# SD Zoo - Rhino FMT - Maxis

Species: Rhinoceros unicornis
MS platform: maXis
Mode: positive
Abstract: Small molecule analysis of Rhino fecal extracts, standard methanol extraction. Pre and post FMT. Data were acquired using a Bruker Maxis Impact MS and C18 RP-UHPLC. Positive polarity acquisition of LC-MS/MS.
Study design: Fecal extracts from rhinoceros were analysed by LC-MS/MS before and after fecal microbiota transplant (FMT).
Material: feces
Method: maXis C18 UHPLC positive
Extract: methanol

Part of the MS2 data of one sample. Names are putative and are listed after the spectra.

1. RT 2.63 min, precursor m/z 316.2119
316.2120 14 precursor
128.1074 9 C7H14NO+
124.1205 3
123.1168 34 C9H15+
115.0388 11 C5H7O3+
103.0944 5
102.0916 100 C5H12NO+
95.0861 4
84.0818 7 C5H10N+
81.0706 13 C6H9+
2. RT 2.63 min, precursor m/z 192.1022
192.1018 100 precursor
181.0730 18
151.0939 6
150.0912 51 C9H12NO+ (loss of C2H2O)
135.0445 9 C8H7O2+ (loss of C3H7N)
134.0607 27 C8H8NO+ (loss of C3H6O)
122.0605 6 C7H8NO+ (loss of C4H6O)
108.0808 20 C7H10N+ (loss of C4H4O2)
107.0713 6
106.0669 6
3. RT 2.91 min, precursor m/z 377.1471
377.1454 29 precursor
359.1344 6 C17H19N4O5+ (loss of H2O)
244.0911 12
243.0878 100
216.0771 12
200.0791 7
198.0642 4
173.0898 3
172.0876 14 C10H10N3+
138.0565 3
4. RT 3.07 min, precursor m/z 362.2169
362.2176 64 precursor
326.1973 44 C17H28NO5+ (loss of 2 H2O)
302.1972 100 C15H28NO5+ (loss of C2H4O2)
284.1858 60 C15H26NO4+ (loss of C2H6O3)
266.1767 34 C15H24NO3+ (loss of C2H8O4)
184.1342 27 C10H18NO2+
152.0709 47 C8H10NO2+
140.0723 25
112.0765 22 C6H10NO+
100.0756 24 C5H10NO+
5. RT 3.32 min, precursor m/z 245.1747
163.1475 64 C12H19+ (loss of CH6O4)
161.1324 59 C12H17+ (loss of CH8O4)
135.1159 19
121.1010 100 C9H13+
119.0857 56 C9H11+
109.1006 26 C8H13+
107.0861 90 C8H11+
105.0702 35 C8H9+
95.0857 20 C7H11+
93.0701 37 C7H9+
6. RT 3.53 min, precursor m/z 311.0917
311.0903 6 precursor
275.0699 5 C18H11O3+ (loss of 2 H2O)
265.0864 14 C17H13O3+ (loss of CH2O2)
248.0785 21
247.0751 100 C17H11O2+ (loss of CH2O2 + H2O)
237.0914 14 C16H13O2+ (loss of C2H2O3)
219.0803 17 C16H11O+ (loss of C2H4O4)
211.0753 7 C14H11O2+
145.0646 7 C10H9O+
107.0491 12 C7H7O+
7. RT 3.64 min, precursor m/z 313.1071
250.0950 16
249.0909 100 C17H13O2+ (loss of CH2O2 + H2O)
235.0761 7 C16H11O2+ (loss of C2H6O3)
232.0855 10
231.0809 49 C17H11O+ (loss of CH6O4)
225.0914 20 C15H13O2+ (loss of C3H4O3)
222.1006 4
221.0971 30 C16H13O+ (loss of C2H4O4)
207.0802 6 C15H11O+
203.0858 6 C16H11+
8. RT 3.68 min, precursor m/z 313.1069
253.0871 8 C16H13O3+ (loss of C2H4O2)
250.0918 16
249.0906 100 C17H13O2+ (loss of CH2O2 + H2O)
232.0862 7
231.0809 41 C17H11O+ (loss of CH6O4)
225.0918 14 C15H13O2+ (loss of C3H4O3)
222.0993 6
221.0961 22 C16H13O+ (loss of C2H4O4)
219.0807 8 C16H11O+ (loss of C2H6O4)
203.0833 5
9. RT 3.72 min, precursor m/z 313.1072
295.0964 28 C18H15O4+ (loss of H2O)
277.0864 21 C18H13O3+ (loss of 2 H2O)
268.1049 15
267.1016 100 C17H15O3+ (loss of CH2O2)
249.0909 63 C17H13O2+ (loss of CH2O2 + H2O)
225.0912 60 C15H13O2+ (loss of C3H4O3)
221.0963 42 C16H13O+ (loss of C2H4O4)
210.0674 15 C14H10O2+•
207.0802 24 C15H11O+
173.0601 15 C11H9O2+
10. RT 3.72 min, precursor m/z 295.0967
295.0966 31 precursor
277.0857 21 C18H13O3+ (loss of H2O)
268.1051 18
267.1015 100 C17H15O3+ (loss of CO)
249.0912 65 C17H13O2+ (loss of CH2O2)
225.0913 50 C15H13O2+ (loss of C3H2O2)
221.0965 39 C16H13O+ (loss of C2H2O3)
210.0676 12 C14H10O2+•
207.0806 21 C15H11O+ (loss of C3H4O3)
173.0602 14 C11H9O2+
11. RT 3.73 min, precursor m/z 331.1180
295.0963 25 C18H15O4+ (loss of 2 H2O)
277.0860 15 C18H13O3+ (loss of 3 H2O)
268.1050 18
267.1015 100 C17H15O3+ (loss of CH2O2 + H2O)
253.0865 10 C16H13O3+ (loss of C2H6O3)
249.0909 53 C17H13O2+ (loss of CH6O4)
225.0911 55 C15H13O2+
221.0962 31 C16H13O+
207.0805 17 C15H11O+
173.0600 10 C11H9O2+
12. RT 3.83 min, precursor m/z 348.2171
348.2172 100 precursor
249.1711 3
248.1648 16 C15H22NO2+
231.1562 14
230.1540 90 C15H20NO+
218.1166 3
202.1595 6 C14H20N+
118.0650 7 C8H8N+
101.0595 5 C5H9O2+
83.0497 4 C5H7O+
13. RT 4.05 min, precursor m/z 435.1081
435.1077 17 precursor
418.1001 24
417.0977 100 C24H17O7+ (loss of H2O)
402.0741 17 C23H14O7+•
400.0890 13
399.0863 34 C24H15O6+ (loss of 2 H2O)
324.0586 13
323.0557 46 C18H11O6+
311.0569 24 C17H11O6+
107.0497 32 C7H7O+
14. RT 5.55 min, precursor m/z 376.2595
376.2593 100 precursor
358.2484 3 C21H32N3O2+ (loss of H2O)
303.1895 6
302.1864 35 C17H24N3O2+ (loss of C4H10O)
293.1871 16 C16H25N2O3+ (loss of C5H9N)
292.2020 25 C16H26N3O2+ (loss of C5H8O)
275.1749 12 C16H23N2O2+
218.1284 9 C12H16N3O+
209.1285 21 C11H17N2O2+
208.1456 4 C11H18N3O+
15. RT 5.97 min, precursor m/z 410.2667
410.2687 7 precursor
392.2567 7 C19H39NO5P+ (loss of H2O)
336.2337 4
257.2677 7
256.2650 22 C16H34NO+
239.2557 20
238.2532 100 C16H32N+
155.0121 9
123.0803 2
84.0812 4 C5H10N+
16. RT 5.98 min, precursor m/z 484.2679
379.2210 7
312.2499 13
300.2602 21
299.2578 100 C18H35O3+
205.0856 7 C12H13O3+
173.0216 7 C3H10O6P+
155.0117 35
123.1172 7 C9H15+
109.1022 13 C8H13+
98.9843 12 H4O4P+
17. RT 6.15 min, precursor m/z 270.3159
270.3157 100 precursor
211.0921 6
186.2226 39 C12H28N+ (loss of C6H12)
167.1417 5
162.1054 4
158.1902 8 C10H24N+
133.1016 4
18. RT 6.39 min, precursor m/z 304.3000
304.3000 66 precursor
213.2402 13
212.2371 84 C14H30N+ (loss of C7H8)
92.0584 7
91.0548 100 C7H7+
19. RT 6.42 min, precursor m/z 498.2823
496.3397 8
437.2040 22
326.2680 6 C19H36NO3+
314.2795 18
313.2727 100 C19H37O3+
181.0856 9 C10H13O3+
173.0195 8
155.0112 14 C3H8O5P+
106.0466 7
88.0389 8 C3H6NO2+
20. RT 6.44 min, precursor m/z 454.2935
397.1997 18
314.2756 32
313.2745 100 C19H37O3+
299.2594 7 C18H35O3+
282.2794 21 C18H36NO+
267.1218 12
203.1403 6
155.0085 8
123.0441 16 C7H7O2+
98.9850 8 H4O4P+
21. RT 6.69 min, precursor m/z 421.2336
421.2322 100 precursor
419.2778 4
419.1849 57
369.1941 8
322.1439 12
321.1433 72 C12H27NaO6P+
237.1122 7
222.0578 5
221.0548 60 C6H15NaO5P+
146.9816 57 C2H5NaO4P+
22. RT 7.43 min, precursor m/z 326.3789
326.3786 100 precursor
187.2216 5
186.2229 31 C12H28N+
179.0744 2
123.0427 3
119.0854 2
23. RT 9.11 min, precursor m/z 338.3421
338.3423 61 precursor
149.1324 60 C11H17+
135.1169 88 C10H15+
121.1013 74 C9H13+
107.0859 59 C8H11+
100.0761 63 C5H10NO+
97.1016 100 C7H13+
97.0650 55 C6H9O+
95.0863 69 C7H11+
83.0865 91 C6H11+
24. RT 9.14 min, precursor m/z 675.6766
339.3453 26
338.3417 100 C22H44NO+
322.3188 7
321.3157 31 C22H41O+
303.3041 17 C22H39+
163.1485 6 C12H19+
149.1321 6 C11H17+
135.1172 8 C10H15+
111.1172 6 C8H15+
97.1013 6 C7H13+
25. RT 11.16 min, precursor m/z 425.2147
425.2142 31 precursor
351.1754 39
295.1526 43 C14H24NaO5+
237.1095 100 C11H18NaO4+
235.1271 36
195.0995 52 C9H16NaO3+
193.0838 42 C9H14NaO3+
179.0677 49 C8H12NaO3+
137.0577 30 C6H10NaO2+
123.0405 68

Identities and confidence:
1 (316.2119): C16H30NO5+; most likely C16H29NO5 as [M+H]+. No structure assigned.
Ranked candidates for C16H29NO5 [M+H]+: COC(=O)CCC(=O)OCCN1C(C)(C)CC(O)CC1(C)C: 11% | CC1(C)CC(OC(=O)CCCC(=O)O)CC(C)(C)N1CCO (in silico): 3% | COC(=O)CCC(=O)OC1CC(C)(C)N(CCO)C(C)(C)C1 (in silico): 3% | not listed: 83%
2 (192.1022): The ion is C11H14NO2+. Confidence 1.00.
3 (377.1471): Formula C17H20N4O6, ion [M+H]+. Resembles Riboflavin (Cc1cc2nc3c(=O)[nH]c(=O)nc-3n(CC(O)C(O)C(O)CO)c2cc1C) but not peak for peak; possibly an isomer.
4 (362.2169): C17H32NO7+; most likely C17H31NO7 as [M+H]+. No structure assigned. Confidence 0.97.
5 (245.1747): C13H25O4+; most likely C13H24O4 as [M+H]+. No structure assigned. Confidence 0.95.
6 (311.0917): C18H15O5+; most likely C18H14O5 as [M+H]+. No structure assigned.
7 (313.1071): C18H17O5+; most likely C18H16O5 as [M+H]+. No structure assigned.
8 (313.1069): C18H17O5+; most likely C18H16O5 as [M+H]+. No structure assigned. Confidence 0.95.
9 (313.1072): The ion is C18H17O5+.
10 (295.0967): The ion is C18H15O4+.
11 (331.1180): C18H19O6+; most likely C18H18O6 as [M+H]+. No structure assigned. Confidence 1.00.
12 (348.2171): The ion is C20H30NO4+.
13 (435.1081): The ion is C24H19O8+. Confidence 0.99.
14 (376.2595): The ion is C21H34N3O3+. Likely class: Benzene and substituted derivatives. Confidence 0.94.
15 (410.2667): Lipid LPE O-14:1 (C19H40NO6P, [M+H]+); chains and positions are not fixed.
16 (484.2679): The ion is C21H43NO9P+. Confidence 1.00.
17 (270.3159): The ion is C18H40N+.
18 (304.3000): [M]+ of C21H38N: Benzododecinium, CCCCCCCCCCCC[N+](C)(C)Cc1ccccc1, or an isomer much like it. Confidence 0.96.
Ranked candidates for C21H38N [M]+: Benzododecinium, CCCCCCCCCCCC[N+](C)(C)Cc1ccccc1: 96% | not listed: 4%
19 (498.2823): The ion is C22H45NO9P+. Likely class: Glycerophospholipids. Confidence 1.00.
20 (454.2935): [M+H]+ of LPE 16:0, C21H44NO7P (rule-based lipid annotation).
21 (421.2336): C18H39NaO7P+; most likely C18H39O7P as [M+Na]+. No structure assigned.
Ranked candidates for C18H39O7P [M+Na]+: Tri(butoxyethyl)phosphate, CCCCOCCOP(=O)(OCCOCCCC)OCCOCCCC: 16% | not listed: 84%
22 (326.3789): [M]+ of C22H48N: Didecyl-dimethylammonium, CCCCCCCCCC[N+](C)(C)CCCCCCCCCC, or an isomer much like it.
Ranked candidates for C22H48N [M]+: Didecyl-dimethylammonium, CCCCCCCCCC[N+](C)(C)CCCCCCCCCC: 90% | not listed: 10%
23 (338.3421): The ion is C22H44NO+.
24 (675.6766): The ion is C44H87N2O2+. Confidence 0.99.
25 (425.2147): C20H34NaO8+; most likely C20H34O8 as [M+Na]+. No structure assigned. Confidence 0.90.
